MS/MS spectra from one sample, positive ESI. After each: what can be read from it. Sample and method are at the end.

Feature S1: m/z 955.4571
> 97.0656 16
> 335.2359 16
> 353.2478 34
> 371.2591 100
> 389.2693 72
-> Unknown. Elutes at 1175 s.

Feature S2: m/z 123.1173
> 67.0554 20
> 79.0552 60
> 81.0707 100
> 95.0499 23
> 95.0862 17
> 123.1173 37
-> The ion is C9H15+. Confidence 1.00. Elutes at 1172 s.
Assigned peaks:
67.0554: C5H7+ loss of C4H8
79.0552: C6H7+ loss of C3H8
81.0707: C6H9+ loss of C3H6
95.0862: C7H11+ loss of C2H4
123.1173: C9H15+ precursor

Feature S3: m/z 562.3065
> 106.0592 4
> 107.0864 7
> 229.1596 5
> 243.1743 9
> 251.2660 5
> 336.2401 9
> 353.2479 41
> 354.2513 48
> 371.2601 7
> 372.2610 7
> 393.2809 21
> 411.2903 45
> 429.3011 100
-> No annotation. Elutes at 1165 s.

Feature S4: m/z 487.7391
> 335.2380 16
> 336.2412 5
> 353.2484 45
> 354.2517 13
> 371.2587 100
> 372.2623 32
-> No annotation. Elutes at 1180 s.

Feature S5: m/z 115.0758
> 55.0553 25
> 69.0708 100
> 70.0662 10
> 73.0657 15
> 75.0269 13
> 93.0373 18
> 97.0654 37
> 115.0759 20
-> Precursor ion composition C6H11O2+; no structure assigned. Elutes at 1171 s.
Assigned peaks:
55.0553: C4H7+ loss of C2H4O2
69.0708: C5H9+ loss of CH2O2
73.0657: C4H9O+ loss of C2H2O
97.0654: C6H9O+ loss of H2O
115.0759: C6H11O2+ precursor

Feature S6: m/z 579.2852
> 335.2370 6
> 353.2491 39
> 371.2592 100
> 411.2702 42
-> Unassigned. Elutes at 1174 s.

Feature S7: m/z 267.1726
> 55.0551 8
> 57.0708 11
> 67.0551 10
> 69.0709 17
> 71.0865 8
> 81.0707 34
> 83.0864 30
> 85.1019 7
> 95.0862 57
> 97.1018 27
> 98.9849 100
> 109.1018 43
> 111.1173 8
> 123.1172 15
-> Ion C12H28O4P+, likely [M+H]+ of C12H27O4P; structure open. Class: Organic phosphoric acids and derivatives. Confidence 0.96. Elutes at 1168 s.
Assigned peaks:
55.0551: C4H7+
57.0708: C4H9+
67.0551: C5H7+
69.0709: C5H9+
71.0865: C5H11+
81.0707: C6H9+
83.0864: C6H11+
85.1019: C6H13+
95.0862: C7H11+
97.1018: C7H13+
98.9849: H4O4P+
109.1018: C8H13+
111.1173: C8H15+
123.1172: C9H15+
Possible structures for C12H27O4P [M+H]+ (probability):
Dodecyl dihydrogen phosphate, CCCCCCCCCCCCOP(=O)(O)O (0.20)
other (0.80)

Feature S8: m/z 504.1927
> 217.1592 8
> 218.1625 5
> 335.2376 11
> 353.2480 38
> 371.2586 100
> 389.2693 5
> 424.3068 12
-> Unassigned. Elutes at 1170 s.

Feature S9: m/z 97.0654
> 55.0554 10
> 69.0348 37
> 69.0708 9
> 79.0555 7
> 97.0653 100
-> The ion is C6H9O+. Possibly formed in the source. Confidence 0.96. Elutes at 1183 s.
Assigned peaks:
55.0554: C4H7+ loss of C2H2O
69.0348: C4H5O+ loss of C2H4
69.0708: C5H9+ loss of CO
79.0555: C6H7+ loss of H2O
97.0653: C6H9O+ precursor

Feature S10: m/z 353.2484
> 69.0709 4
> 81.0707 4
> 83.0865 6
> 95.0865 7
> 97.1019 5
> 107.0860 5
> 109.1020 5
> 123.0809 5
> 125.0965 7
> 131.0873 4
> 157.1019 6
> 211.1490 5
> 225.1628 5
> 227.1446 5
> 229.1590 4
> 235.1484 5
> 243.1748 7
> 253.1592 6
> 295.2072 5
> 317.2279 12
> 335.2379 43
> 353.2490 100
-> The ion is C24H33O2+. Possibly formed in the source. Confidence 0.99. Elutes at 1177 s.
Assigned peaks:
69.0709: C5H9+
81.0707: C6H9+
83.0865: C6H11+
95.0865: C7H11+
97.1019: C7H13+
107.0860: C8H11+
109.1020: C8H13+
123.0809: C8H11O+
125.0965: C8H13O+
157.1019: C12H13+
211.1490: C16H19+
227.1446: C16H19O+
229.1590: C16H21O+
235.1484: C18H19+
243.1748: C17H23O+
253.1592: C18H21O+
295.2072: C21H27O+ loss of C3H6O
317.2279: C24H29+ loss of 2 H2O
335.2379: C24H31O+ loss of H2O
353.2490: C24H33O2+ precursor

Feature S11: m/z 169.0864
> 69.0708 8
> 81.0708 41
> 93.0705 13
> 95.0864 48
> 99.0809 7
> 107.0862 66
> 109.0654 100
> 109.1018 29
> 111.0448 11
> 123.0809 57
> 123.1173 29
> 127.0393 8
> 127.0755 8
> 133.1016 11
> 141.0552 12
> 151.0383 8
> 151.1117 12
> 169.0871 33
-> Ion C9H13O3+, likely [M+H]+ of C9H12O3; structure open. Confidence 0.76. Elutes at 1175 s.
Assigned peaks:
69.0708: C5H9+
81.0708: C6H9+ loss of C3H4O3
93.0705: C7H9+ loss of C2H4O3
95.0864: C7H11+ loss of C2H2O3
99.0809: C6H11O+ loss of C3H2O2
107.0862: C8H11+ loss of CH2O3
109.0654: C7H9O+ loss of C2H4O2
111.0448: C6H7O2+ loss of C3H6O
123.0809: C8H11O+ loss of CH2O2
127.0393: C6H7O3+ loss of C3H6
127.0755: C7H11O2+ loss of C2H2O
141.0552: C7H9O3+ loss of C2H4
169.0871: C9H13O3+ precursor

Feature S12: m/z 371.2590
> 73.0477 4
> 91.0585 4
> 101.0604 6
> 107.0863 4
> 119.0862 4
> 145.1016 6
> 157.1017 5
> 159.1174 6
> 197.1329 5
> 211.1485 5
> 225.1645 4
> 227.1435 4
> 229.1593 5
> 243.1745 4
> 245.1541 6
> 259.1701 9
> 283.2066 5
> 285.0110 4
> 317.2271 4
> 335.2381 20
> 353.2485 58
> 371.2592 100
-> The ion is C24H35O3+. Class: Steroids and steroid derivatives. Possibly formed in the source. Confidence 1.00. May be an in-source fragment of S6. Elutes at 1177 s.
Assigned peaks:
101.0604: C5H9O2+
107.0863: C8H11+
119.0862: C9H11+
145.1016: C11H13+
157.1017: C12H13+
159.1174: C12H15+
197.1329: C15H17+
211.1485: C16H19+
225.1645: C17H21+
227.1435: C16H19O+
229.1593: C16H21O+
243.1745: C17H23O+
245.1541: C16H21O2+
259.1701: C17H23O2+
283.2066: C20H27O+ loss of C4H8O2
317.2271: C24H29+ loss of 3 H2O
335.2381: C24H31O+ loss of 2 H2O
353.2485: C24H33O2+ loss of H2O
371.2592: C24H35O3+ precursor

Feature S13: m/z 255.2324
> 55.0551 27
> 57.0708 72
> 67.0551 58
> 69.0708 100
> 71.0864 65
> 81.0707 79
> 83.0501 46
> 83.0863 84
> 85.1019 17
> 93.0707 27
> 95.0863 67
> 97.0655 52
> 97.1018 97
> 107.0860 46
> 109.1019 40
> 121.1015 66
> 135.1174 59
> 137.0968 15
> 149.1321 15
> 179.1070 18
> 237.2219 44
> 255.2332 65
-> The ion is C16H31O2+. Class: Fatty Acyls. Confidence 1.00. Elutes at 1177 s.
Assigned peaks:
55.0551: C4H7+
57.0708: C4H9+
67.0551: C5H7+
69.0708: C5H9+
71.0864: C5H11+
81.0707: C6H9+
83.0501: C5H7O+
83.0863: C6H11+
85.1019: C6H13+
93.0707: C7H9+
95.0863: C7H11+
97.0655: C6H9O+
97.1018: C7H13+
107.0860: C8H11+
109.1019: C8H13+
121.1015: C9H13+
135.1174: C10H15+
137.0968: C9H13O+
237.2219: C16H29O+ loss of H2O
255.2332: C16H31O2+ precursor

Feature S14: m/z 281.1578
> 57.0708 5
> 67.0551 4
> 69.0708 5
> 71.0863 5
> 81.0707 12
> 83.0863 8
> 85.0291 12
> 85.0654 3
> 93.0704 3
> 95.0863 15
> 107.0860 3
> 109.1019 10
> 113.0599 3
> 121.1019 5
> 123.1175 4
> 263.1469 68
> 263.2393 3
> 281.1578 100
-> Tentative composition C16H25O2S+. Confidence 0.66. Elutes at 1167 s.
Assigned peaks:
57.0708: C4H9+
67.0551: C5H7+
69.0708: C5H9+
71.0863: C5H11+
81.0707: C6H9+
83.0863: C6H11+
85.0291: C4H5O2+
85.0654: C5H9O+
93.0704: C7H9+
95.0863: C7H11+
107.0860: C8H11+
109.1019: C8H13+
113.0599: C6H9O2+
121.1019: C9H13+
123.1175: C9H15+
263.1469: C16H23OS+ loss of H2O
281.1578: C16H25O2S+ precursor

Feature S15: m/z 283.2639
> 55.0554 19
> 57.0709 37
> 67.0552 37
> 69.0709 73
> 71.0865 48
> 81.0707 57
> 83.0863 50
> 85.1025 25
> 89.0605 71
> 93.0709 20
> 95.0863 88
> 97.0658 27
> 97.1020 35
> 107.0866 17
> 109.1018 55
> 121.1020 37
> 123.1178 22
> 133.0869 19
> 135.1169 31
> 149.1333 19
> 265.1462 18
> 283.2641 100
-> Ion C18H35O2+, likely [M+H]+ of C18H34O2; structure open. Confidence 0.82. Elutes at 1174 s.
Assigned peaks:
55.0554: C4H7+
57.0709: C4H9+
67.0552: C5H7+
69.0709: C5H9+
71.0865: C5H11+
81.0707: C6H9+
83.0863: C6H11+
85.1025: C6H13+
93.0709: C7H9+
95.0863: C7H11+
97.0658: C6H9O+
97.1020: C7H13+
107.0866: C8H11+
109.1018: C8H13+
121.1020: C9H13+
123.1178: C9H15+
135.1169: C10H15+
149.1333: C11H17+
283.2641: C18H35O2+ precursor

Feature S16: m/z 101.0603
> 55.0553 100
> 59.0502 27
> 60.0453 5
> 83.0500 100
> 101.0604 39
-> Ion C5H9O2+, likely [M+H]+ of C5H8O2; structure open. Class: Lactones. Confidence 1.00. Elutes at 1171 s.
Assigned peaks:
55.0553: C4H7+ loss of CH2O2
59.0502: C3H7O+ loss of C2H2O
83.0500: C5H7O+ loss of H2O
101.0604: C5H9O2+ precursor
Possible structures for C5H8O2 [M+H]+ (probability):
Gamma-Valerolactone, CC1CCC(=O)O1 (0.27)
4-ethyloxetan-2-one, CCC1CC(=O)O1 (0.04)
5-valerolactone, O=C1CCCCO1 (0.04)
pent-2-enoic acid, CCC=CC(=O)O (0.04)
other (0.61)

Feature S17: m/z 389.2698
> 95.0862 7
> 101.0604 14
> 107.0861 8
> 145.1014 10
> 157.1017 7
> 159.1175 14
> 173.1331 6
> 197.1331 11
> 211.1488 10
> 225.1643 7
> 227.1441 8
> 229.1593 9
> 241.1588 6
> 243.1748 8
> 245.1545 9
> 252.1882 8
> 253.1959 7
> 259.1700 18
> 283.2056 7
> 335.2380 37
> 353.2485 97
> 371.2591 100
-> The ion is C24H37O4+. Class: Steroids and steroid derivatives. Confidence 1.00. Elutes at 1178 s.
Assigned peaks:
95.0862: C7H11+
101.0604: C5H9O2+
107.0861: C8H11+
145.1014: C11H13+
157.1017: C12H13+
159.1175: C12H15+
173.1331: C13H17+
197.1331: C15H17+
211.1488: C16H19+
225.1643: C17H21+
227.1441: C16H19O+
229.1593: C16H21O+
241.1588: C17H21O+
243.1748: C17H23O+
245.1545: C16H21O2+
253.1959: C19H25+
259.1700: C17H23O2+
335.2380: C24H31O+ loss of 3 H2O
353.2485: C24H33O2+ loss of 2 H2O
371.2591: C24H35O3+ loss of H2O

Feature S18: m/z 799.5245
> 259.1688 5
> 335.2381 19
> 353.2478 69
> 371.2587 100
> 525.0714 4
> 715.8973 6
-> Unassigned. Elutes at 1181 s.

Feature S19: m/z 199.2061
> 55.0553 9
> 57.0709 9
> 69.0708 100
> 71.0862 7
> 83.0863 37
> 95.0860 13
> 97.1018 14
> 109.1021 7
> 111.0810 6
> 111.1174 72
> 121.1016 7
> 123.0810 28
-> Ion C13H27O+, likely [M+H]+ of C13H26O; structure open. Confidence 0.95. Elutes at 1168 s.
Assigned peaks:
55.0553: C4H7+
57.0709: C4H9+
69.0708: C5H9+
71.0862: C5H11+
83.0863: C6H11+
95.0860: C7H11+
97.1018: C7H13+
109.1021: C8H13+ loss of C5H14O
111.1174: C8H15+ loss of C5H12O

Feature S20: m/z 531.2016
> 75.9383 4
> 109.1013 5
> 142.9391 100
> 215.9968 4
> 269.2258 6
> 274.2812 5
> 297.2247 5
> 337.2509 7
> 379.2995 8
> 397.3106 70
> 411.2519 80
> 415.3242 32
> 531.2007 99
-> No annotation. Elutes at 1172 s.

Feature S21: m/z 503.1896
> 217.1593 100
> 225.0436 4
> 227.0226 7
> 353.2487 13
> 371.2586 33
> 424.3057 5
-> No annotation. Elutes at 1167 s.

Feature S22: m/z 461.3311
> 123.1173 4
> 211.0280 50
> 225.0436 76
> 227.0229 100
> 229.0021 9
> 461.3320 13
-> No annotation. Elutes at 1173 s.

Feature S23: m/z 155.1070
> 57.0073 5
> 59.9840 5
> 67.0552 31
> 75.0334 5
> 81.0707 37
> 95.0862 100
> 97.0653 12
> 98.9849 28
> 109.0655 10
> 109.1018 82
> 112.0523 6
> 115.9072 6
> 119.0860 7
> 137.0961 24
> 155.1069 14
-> The ion is C9H15O2+. Confidence 1.00. Elutes at 1166 s.
Assigned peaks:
67.0552: C5H7+ loss of C4H8O2
81.0707: C6H9+ loss of C3H6O2
95.0862: C7H11+ loss of C2H4O2
97.0653: C6H9O+ loss of C3H6O
109.0655: C7H9O+ loss of C2H6O
109.1018: C8H13+ loss of CH2O2
119.0860: C9H11+ loss of 2 H2O
137.0961: C9H13O+ loss of H2O
155.1069: C9H15O2+ precursor

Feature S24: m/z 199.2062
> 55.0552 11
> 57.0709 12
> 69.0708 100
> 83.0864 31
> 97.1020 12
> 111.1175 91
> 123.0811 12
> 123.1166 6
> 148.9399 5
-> Ion C13H27O+, likely [M+H]+ of C13H26O; structure open. Confidence 0.96. Elutes at 1184 s.
Assigned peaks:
55.0552: C4H7+
57.0709: C4H9+
69.0708: C5H9+
83.0864: C6H11+
97.1020: C7H13+
111.1175: C8H15+ loss of C5H12O

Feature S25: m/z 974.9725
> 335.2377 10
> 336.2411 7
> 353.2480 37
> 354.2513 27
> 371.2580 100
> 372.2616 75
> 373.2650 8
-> Not annotated. Elutes at 1171 s.

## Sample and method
Organism: Mus musculus
MS platform: Q-Exactive
Study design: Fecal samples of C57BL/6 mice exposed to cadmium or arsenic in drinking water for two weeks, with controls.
This injection: time: 2 weeks exposure; material: feces; medium: drinking water; method: nanoLC Q-Exactive positive DDA; strain: C57BL/6
Dataset: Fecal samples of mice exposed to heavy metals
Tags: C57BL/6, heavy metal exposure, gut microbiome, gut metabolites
